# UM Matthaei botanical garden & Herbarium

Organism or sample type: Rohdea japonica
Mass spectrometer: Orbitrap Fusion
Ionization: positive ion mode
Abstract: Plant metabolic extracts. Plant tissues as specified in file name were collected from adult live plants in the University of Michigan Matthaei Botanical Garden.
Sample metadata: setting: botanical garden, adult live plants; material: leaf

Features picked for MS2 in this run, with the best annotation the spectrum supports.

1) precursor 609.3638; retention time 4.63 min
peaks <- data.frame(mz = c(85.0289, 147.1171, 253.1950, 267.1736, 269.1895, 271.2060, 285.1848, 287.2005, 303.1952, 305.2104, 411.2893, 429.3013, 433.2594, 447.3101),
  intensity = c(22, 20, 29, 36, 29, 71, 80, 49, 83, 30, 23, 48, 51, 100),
  label = c("C4H5O2+", "C11H15+", "C19H25+", "C19H23O+", "C19H25O+", "C19H27O+", "C19H25O2+", "C19H27O2+", "C19H27O3+", "C19H29O3+", "C27H39O3+", "C27H41O4+", "C25H37O6+", "C27H43O5+"))
Annotation: Ion formula C33H53O10+; adduct and structure open. Confidence 1.00.

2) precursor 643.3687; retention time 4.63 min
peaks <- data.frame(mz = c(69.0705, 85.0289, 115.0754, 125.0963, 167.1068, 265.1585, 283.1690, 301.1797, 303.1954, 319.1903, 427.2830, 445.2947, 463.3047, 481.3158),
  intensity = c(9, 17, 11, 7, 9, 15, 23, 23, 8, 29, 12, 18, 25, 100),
  label = c("C5H9+", "C4H5O2+", "C6H11O2+", "C8H13O+", "C10H15O2+", "C19H21O+", "C19H23O2+", "C19H25O3+", "C19H27O3+", "C19H27O4+", NA, "C27H41O5+", "C27H43O6+", "C27H45O7+"))
Annotation: Ion C33H55O12+, likely [M+H]+ of C33H54O12; structure open. Confidence 0.96.

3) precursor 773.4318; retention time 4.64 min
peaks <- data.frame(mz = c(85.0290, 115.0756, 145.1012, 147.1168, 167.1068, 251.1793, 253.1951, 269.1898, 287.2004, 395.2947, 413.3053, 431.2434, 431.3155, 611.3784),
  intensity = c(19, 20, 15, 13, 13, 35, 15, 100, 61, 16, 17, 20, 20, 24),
  label = c("C4H5O2+", "C6H11O2+", "C11H13+", "C11H15+", "C10H15O2+", "C19H23+", "C19H25+", "C19H25O+", "C19H27O2+", "C27H39O2+", "C27H41O3+", "C25H35O6+", "C27H43O4+", "C33H55O10+"))
Annotation: Ion C39H65O15+, likely [M+H]+ of C39H64O15; structure open. Class: Steroids and steroid derivatives. Confidence 0.96.

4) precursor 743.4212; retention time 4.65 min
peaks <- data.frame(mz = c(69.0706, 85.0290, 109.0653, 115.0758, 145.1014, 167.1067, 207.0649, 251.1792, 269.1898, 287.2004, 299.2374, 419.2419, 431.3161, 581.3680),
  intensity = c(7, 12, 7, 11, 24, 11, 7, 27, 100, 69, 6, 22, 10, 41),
  label = c("C5H9+", "C4H5O2+", "C7H9O+", "C6H11O2+", "C11H13+", "C10H15O2+", "C11H11O4+", "C19H23+", "C19H25O+", "C19H27O2+", "C21H31O+", "C24H35O6+", "C27H43O4+", "C32H53O9+"))
Annotation: Ion C38H63O14+, likely [M+H]+ of C38H62O14; structure open. Confidence 0.90.

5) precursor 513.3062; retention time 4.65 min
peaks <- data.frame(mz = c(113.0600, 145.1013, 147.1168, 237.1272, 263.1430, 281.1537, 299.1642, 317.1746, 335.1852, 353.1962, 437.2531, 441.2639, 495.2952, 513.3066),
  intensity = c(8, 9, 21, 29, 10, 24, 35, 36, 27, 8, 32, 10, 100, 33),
  label = c("C6H9O2+", "C11H13+", "C11H15+", "C17H17O+", "C19H19O+", "C19H21O2+", NA, NA, "C19H27O5+", "C19H29O6+", "C24H37O7+ (loss of C3H8O2)", "C27H37O5+ (loss of H8O4)", "C27H43O8+ (loss of H2O)", "precursor"))
Annotation: Ion C27H45O9+, likely [M+H]+ of C27H44O9; structure open. Confidence 0.98.
